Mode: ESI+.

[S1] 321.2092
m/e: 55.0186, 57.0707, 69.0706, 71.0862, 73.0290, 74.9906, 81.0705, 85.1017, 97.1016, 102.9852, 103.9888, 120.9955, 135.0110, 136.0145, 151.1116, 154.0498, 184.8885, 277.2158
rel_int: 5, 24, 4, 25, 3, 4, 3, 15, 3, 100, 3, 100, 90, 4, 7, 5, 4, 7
ion: C3H3O+, C4H9+, -, C5H11+, -, -, -, C6H13+, -, C3H3O2S+, -, C3H5O3S+, C4H7O3S+, -, C10H15O+, -, -, -
-> C16H33O4S+; most likely C16H32O4S as [M+H]+. No structure assigned. Estimated probability 0.96. tR 459 s.
Structure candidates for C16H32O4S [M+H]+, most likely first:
CCCCCCCCCCCCS(=O)(=O)CCC(=O)OC (in silico), p=0.14
none of these, p=0.86

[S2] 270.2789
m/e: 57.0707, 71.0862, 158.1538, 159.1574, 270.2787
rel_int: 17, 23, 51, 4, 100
ion: C4H9+, C5H11+, C9H20NO+, -, C17H36NO+ precursor
-> C17H36NO+; most likely C17H35NO as [M+H]+. No structure assigned. Estimated probability 0.96. tR 465 s.
Structure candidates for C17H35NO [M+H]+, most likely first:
N,N-bis(2-ethylhexyl)formamide, CCCCC(CC)CN(C=O)CC(CC)CCCC, p=0.28
N,N-dioctylformamide, CCCCCCCCN(C=O)CCCCCCCC, p=0.06
N-octylnonanamide, CCCCCCCCNC(=O)CCCCCCCC, p=0.04
none of these, p=0.62

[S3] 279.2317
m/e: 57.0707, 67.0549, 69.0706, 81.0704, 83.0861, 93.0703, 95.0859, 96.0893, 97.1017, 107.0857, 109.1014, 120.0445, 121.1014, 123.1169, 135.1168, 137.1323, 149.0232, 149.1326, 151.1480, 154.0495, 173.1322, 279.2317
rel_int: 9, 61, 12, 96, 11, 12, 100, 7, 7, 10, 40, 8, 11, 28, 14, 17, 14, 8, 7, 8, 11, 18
ion: C4H9+, C5H7+, C5H9+, C6H9+, C6H11+, C7H9+, C7H11+, -, C7H13+, C8H11+, C8H13+, -, C9H13+, C9H15+, C10H15+, C10H17+, -, C11H17+, C11H19+, -, -, C18H31O2+ precursor
-> The ion is C18H31O2+. Class: Fatty Acyls. Estimated probability 1.00. tR 467 s.

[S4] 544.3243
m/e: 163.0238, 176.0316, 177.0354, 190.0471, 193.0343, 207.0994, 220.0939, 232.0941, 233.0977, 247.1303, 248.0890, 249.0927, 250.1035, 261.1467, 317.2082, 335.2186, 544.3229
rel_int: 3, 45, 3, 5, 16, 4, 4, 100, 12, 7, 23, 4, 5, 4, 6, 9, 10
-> Unassigned. tR 469 s.

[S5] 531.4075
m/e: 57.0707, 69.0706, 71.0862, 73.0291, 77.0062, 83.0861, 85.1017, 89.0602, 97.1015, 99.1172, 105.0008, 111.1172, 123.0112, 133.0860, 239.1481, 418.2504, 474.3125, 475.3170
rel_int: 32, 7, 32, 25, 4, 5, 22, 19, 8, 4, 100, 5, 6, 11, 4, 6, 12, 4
ion: C4H9+, C5H9+, C5H11+, C3H5O2+, -, C6H11+, C6H13+, -, C7H13+, -, C3H5O2S+, C8H15+, C3H7O3S+, -, -, -, -, -
-> C30H59O5S+; most likely C30H58O5S as [M+H]+. No structure assigned. Class: Carboxylic acids and derivatives. Estimated probability 0.99. tR 471 s.
Structure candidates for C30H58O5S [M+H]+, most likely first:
Didodecyl 3,3'-sulphinylbispropionate, CCCCCCCCCCCCOC(=O)CC[S+]([O-])CCC(=O)OCCCCCCCCCCCC, p=0.21
none of these, p=0.79

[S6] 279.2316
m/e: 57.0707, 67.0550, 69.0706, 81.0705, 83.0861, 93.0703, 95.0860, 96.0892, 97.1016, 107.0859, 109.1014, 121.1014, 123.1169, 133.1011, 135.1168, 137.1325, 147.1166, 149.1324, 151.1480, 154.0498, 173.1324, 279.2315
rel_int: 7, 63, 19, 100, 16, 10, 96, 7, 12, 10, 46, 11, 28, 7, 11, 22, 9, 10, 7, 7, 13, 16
ion: C4H9+, C5H7+, C5H9+, C6H9+, C6H11+, C7H9+, C7H11+, -, C7H13+, C8H11+, C8H13+, C9H13+, C9H15+, C10H13+, C10H15+, C10H17+, C11H15+, C11H17+, C11H19+, -, -, C18H31O2+ precursor
-> The ion is C18H31O2+. Estimated probability 1.00. tR 471 s.

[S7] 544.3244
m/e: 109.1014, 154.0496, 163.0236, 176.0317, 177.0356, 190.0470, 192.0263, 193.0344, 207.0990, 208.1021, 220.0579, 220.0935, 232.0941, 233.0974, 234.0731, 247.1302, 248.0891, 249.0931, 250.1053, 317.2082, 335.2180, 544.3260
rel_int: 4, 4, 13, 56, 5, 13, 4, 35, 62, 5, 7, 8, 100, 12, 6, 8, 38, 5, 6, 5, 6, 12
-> No annotation. tR 472 s.

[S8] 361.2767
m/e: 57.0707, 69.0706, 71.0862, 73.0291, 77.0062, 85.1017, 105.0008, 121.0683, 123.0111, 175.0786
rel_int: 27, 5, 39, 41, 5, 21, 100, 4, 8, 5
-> Unassigned. tR 473 s.

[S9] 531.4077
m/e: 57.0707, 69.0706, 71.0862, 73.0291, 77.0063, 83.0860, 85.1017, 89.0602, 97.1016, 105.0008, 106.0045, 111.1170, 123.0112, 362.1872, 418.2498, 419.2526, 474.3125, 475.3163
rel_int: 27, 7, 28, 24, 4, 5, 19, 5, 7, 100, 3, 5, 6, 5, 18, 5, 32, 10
ion: C4H9+, C5H9+, C5H11+, C3H5O2+, -, C6H11+, C6H13+, -, C7H13+, C3H5O2S+, -, C8H15+, C3H7O3S+, -, -, -, -, -
-> C30H59O5S+; most likely C30H58O5S as [M+H]+. No structure assigned. Estimated probability 0.99. tR 474 s.
Structure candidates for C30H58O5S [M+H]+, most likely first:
Didodecyl 3,3'-sulphinylbispropionate, CCCCCCCCCCCCOC(=O)CC[S+]([O-])CCC(=O)OCCCCCCCCCCCC, p=0.21
none of these, p=0.79

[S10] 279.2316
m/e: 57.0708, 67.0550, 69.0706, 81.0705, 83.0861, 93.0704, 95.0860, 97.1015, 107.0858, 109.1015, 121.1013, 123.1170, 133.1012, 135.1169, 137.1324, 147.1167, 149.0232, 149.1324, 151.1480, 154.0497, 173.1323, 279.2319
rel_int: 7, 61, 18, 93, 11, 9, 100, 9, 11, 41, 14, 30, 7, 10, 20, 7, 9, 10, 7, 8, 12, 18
ion: C4H9+, C5H7+, C5H9+, C6H9+, C6H11+, C7H9+, C7H11+, C7H13+, C8H11+, C8H13+, C9H13+, C9H15+, C10H13+, C10H15+, C10H17+, C11H15+, -, C11H17+, C11H19+, -, -, C18H31O2+ precursor
-> The ion is C18H31O2+. Class: Fatty Acyls. Estimated probability 1.00. tR 474 s.

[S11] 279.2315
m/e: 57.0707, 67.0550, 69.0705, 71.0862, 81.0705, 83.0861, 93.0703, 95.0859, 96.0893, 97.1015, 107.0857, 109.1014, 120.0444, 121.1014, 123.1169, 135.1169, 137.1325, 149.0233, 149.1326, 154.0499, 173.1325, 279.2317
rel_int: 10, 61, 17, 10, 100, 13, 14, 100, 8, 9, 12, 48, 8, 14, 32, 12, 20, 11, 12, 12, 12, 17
ion: C4H9+, C5H7+, C5H9+, C5H11+, C6H9+, C6H11+, C7H9+, C7H11+, -, C7H13+, C8H11+, C8H13+, -, C9H13+, C9H15+, C10H15+, C10H17+, -, C11H17+, -, -, C18H31O2+ precursor
-> The ion is C18H31O2+. Class: Fatty Acyls. Estimated probability 1.00. tR 478 s.

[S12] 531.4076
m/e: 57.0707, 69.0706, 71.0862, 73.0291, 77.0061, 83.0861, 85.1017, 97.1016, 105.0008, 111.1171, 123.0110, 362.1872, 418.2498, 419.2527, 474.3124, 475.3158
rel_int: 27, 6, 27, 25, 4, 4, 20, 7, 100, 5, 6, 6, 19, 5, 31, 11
ion: C4H9+, C5H9+, C5H11+, C3H5O2+, -, C6H11+, C6H13+, C7H13+, C3H5O2S+, C8H15+, C3H7O3S+, -, -, -, -, -
-> C30H59O5S+; most likely C30H58O5S as [M+H]+. No structure assigned. Class: Carboxylic acids and derivatives. Estimated probability 0.99. tR 482 s.
Structure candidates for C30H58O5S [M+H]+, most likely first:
Didodecyl 3,3'-sulphinylbispropionate, CCCCCCCCCCCCOC(=O)CC[S+]([O-])CCC(=O)OCCCCCCCCCCCC, p=0.21
none of these, p=0.79

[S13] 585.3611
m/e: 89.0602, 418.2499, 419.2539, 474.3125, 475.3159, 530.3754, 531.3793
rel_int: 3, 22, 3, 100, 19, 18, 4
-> No confident match or formula. tR 482 s.

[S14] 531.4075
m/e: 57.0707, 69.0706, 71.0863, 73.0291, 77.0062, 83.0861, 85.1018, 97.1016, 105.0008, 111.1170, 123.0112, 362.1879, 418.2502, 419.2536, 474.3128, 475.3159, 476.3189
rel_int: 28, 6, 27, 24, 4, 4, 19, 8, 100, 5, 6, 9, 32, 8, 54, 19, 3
ion: C4H9+, C5H9+, C5H11+, C3H5O2+, -, -, C6H13+, C7H13+, C3H5O2S+, C8H15+, C3H7O3S+, -, -, -, -, -, -
-> C30H59O5S+; most likely C30H58O5S as [M+H]+. No structure assigned. Class: Carboxylic acids and derivatives. Estimated probability 0.99. tR 486 s.
Structure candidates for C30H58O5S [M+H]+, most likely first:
Didodecyl 3,3'-sulphinylbispropionate, CCCCCCCCCCCCOC(=O)CC[S+]([O-])CCC(=O)OCCCCCCCCCCCC, p=0.21
none of these, p=0.79

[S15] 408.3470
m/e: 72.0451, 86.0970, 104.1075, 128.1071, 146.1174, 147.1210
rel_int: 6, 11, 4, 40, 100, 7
ion: C3H6NO+, C5H12N+, -, C7H14NO+, C7H16NO2+, -
-> C25H46NO3+; most likely C25H45NO3 as [M+H]+. No structure assigned. Class: Fatty Acyls. Estimated probability 0.89. tR 486 s.
Structure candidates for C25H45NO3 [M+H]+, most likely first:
CCCCCC=CCC=CCCCCCCCC(=O)OCCCCCNC(C)=O (in silico), p=0.11
none of these, p=0.89

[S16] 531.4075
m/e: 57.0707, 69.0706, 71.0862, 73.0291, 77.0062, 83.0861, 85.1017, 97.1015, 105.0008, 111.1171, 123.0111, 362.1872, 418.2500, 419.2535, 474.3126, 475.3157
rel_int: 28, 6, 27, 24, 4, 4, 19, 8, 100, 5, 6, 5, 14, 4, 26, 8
ion: C4H9+, C5H9+, C5H11+, C3H5O2+, -, -, C6H13+, C7H13+, C3H5O2S+, C8H15+, C3H7O3S+, -, -, -, -, -
-> C30H59O5S+; most likely C30H58O5S as [M+H]+. No structure assigned. Class: Carboxylic acids and derivatives. Estimated probability 0.99. tR 490 s.
Structure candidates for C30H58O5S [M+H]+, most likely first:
Didodecyl 3,3'-sulphinylbispropionate, CCCCCCCCCCCCOC(=O)CC[S+]([O-])CCC(=O)OCCCCCCCCCCCC, p=0.21
none of these, p=0.79

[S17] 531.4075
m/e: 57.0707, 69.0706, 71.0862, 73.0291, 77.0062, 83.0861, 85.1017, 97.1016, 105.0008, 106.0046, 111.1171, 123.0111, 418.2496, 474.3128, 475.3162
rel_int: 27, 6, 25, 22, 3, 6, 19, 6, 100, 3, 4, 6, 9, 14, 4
ion: C4H9+, C5H9+, C5H11+, C3H5O2+, -, C6H11+, C6H13+, C7H13+, C3H5O2S+, -, C8H15+, C3H7O3S+, -, -, -
-> C30H59O5S+; most likely C30H58O5S as [M+H]+. No structure assigned. Estimated probability 0.99. tR 493 s.
Structure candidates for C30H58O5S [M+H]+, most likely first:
Didodecyl 3,3'-sulphinylbispropionate, CCCCCCCCCCCCOC(=O)CC[S+]([O-])CCC(=O)OCCCCCCCCCCCC, p=0.21
none of these, p=0.79

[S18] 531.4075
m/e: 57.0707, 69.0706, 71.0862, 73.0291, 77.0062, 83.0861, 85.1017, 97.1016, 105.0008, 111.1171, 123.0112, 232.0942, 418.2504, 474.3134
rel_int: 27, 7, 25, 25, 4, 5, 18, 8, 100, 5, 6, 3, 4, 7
ion: C4H9+, C5H9+, C5H11+, C3H5O2+, -, C6H11+, C6H13+, C7H13+, C3H5O2S+, C8H15+, C3H7O3S+, -, -, -
-> C30H59O5S+; most likely C30H58O5S as [M+H]+. No structure assigned. Class: Carboxylic acids and derivatives. Estimated probability 0.99. tR 497 s.
Structure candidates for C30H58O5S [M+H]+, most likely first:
Didodecyl 3,3'-sulphinylbispropionate, CCCCCCCCCCCCOC(=O)CC[S+]([O-])CCC(=O)OCCCCCCCCCCCC, p=0.21
none of these, p=0.79

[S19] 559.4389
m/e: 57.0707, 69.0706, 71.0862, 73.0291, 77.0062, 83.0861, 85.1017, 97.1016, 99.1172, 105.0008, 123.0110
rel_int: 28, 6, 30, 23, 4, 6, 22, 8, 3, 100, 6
ion: C4H9+, C5H9+, C5H11+, C3H5O2+, -, C6H11+, C6H13+, C7H13+, -, C3H5O2S+, C3H7O3S+
-> The ion is C32H63O5S+. Estimated probability 0.93. tR 505 s.

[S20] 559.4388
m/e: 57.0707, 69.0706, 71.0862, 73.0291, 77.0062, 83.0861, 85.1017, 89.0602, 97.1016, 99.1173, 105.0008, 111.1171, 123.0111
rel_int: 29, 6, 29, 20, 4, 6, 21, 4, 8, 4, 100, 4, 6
ion: C4H9+, C5H9+, C5H11+, C3H5O2+, -, C6H11+, C6H13+, -, C7H13+, -, C3H5O2S+, C8H15+, C3H7O3S+
-> The ion is C32H63O5S+. Class: Carboxylic acids and derivatives. Estimated probability 0.93. tR 508 s.

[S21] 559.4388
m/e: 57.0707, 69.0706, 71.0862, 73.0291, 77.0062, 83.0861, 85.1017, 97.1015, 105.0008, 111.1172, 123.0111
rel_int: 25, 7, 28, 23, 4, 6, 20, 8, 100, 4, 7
ion: C4H9+, C5H9+, C5H11+, C3H5O2+, -, C6H11+, C6H13+, C7H13+, C3H5O2S+, C8H15+, C3H7O3S+
-> The ion is C32H63O5S+. Class: Carboxylic acids and derivatives. Estimated probability 0.93. tR 512 s.

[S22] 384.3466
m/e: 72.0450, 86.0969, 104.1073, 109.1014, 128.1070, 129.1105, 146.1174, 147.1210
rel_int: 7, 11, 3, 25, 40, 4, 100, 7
ion: C3H6NO+, C5H12N+, -, C8H13+, C7H14NO+, -, C7H16NO2+, -
-> C23H46NO3+; most likely C23H45NO3 as [M+H]+. No structure assigned. Class: Fatty Acyls. Estimated probability 0.94. tR 514 s.

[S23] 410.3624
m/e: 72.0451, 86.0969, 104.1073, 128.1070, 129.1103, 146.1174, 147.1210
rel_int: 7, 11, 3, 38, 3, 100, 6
ion: C3H6NO+, C5H12N+, -, C7H14NO+, -, C7H16NO2+, -
-> C25H48NO3+; most likely C25H47NO3 as [M+H]+. No structure assigned. Class: Fatty Acyls. Estimated probability 0.89. tR 514 s.

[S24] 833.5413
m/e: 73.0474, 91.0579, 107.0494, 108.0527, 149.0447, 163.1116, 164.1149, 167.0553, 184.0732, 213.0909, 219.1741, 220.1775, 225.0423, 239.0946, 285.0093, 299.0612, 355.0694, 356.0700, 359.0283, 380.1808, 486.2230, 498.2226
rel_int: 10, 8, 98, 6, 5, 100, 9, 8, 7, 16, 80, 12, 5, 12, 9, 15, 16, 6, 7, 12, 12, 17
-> Unassigned. tR 522 s.

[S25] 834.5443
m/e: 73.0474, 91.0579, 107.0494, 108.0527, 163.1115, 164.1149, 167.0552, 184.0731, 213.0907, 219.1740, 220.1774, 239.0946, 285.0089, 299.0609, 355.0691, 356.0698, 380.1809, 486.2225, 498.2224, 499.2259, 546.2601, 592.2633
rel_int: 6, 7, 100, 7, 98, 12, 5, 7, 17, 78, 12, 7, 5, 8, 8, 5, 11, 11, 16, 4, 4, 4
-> Unknown. tR 522 s.

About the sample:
The study covers: Alternaria sp. CIGOM4, Penicillium echinulatum CONTIG4, Biatriospora sp. CIGOM2, Penicillium sp. CIGOM10
Mass spectrometer: Q Exactive Plus
Study design: Fungal strains from deep-sea sediments of the Gulf of Mexico were grown on rice medium under different temperature and light conditions (OSMAC) to explore chemical diversity and antimicrobial potential. Extracts were profiled by LC-MS/MS and molecular networking.
Sample: material: fungal solid rice culture extract; extract: methanol-chloroform 1:1, defatted with hexane
Project: SELECTED DEEP SEA SEDIMENT FUNGI CIGOM 20211012
